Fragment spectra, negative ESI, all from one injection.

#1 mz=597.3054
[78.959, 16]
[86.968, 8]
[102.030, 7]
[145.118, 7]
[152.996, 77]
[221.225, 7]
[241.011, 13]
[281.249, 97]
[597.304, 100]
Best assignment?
Fragments are those of a lysophosphatidylinositol. Mass fits LPI 18:1, C27H51O12P, as [M-H]-. Energy setting: 27.5.

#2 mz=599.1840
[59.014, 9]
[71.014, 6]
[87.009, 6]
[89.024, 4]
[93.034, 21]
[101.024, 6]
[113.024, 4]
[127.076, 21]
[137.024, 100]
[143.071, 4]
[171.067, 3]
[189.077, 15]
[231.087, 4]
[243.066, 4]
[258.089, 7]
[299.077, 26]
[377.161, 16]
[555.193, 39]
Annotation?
Level 4: C23H35O18-. Energy setting: 27.5.

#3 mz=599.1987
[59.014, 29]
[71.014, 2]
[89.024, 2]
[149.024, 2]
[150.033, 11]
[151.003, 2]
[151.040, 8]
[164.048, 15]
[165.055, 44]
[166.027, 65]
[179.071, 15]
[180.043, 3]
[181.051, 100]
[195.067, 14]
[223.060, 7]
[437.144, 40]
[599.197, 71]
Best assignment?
Ion C27H35O15-, likely [M-H]- of C27H36O15; structure open. Confidence 0.98. Energy setting: 27.5.
Chance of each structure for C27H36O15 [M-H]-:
  COc1cc(C(O)C(CO)Oc2c(OC)cc(C(O)CC(=O)O)cc2OC)ccc1OC1OC(CO)C(O)C(O)C1O (in silico): 0.10
  not listed: 0.90

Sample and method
Organism listed for the study: Selaginella moellendorffii
MS platform: Q Exactive
Dataset: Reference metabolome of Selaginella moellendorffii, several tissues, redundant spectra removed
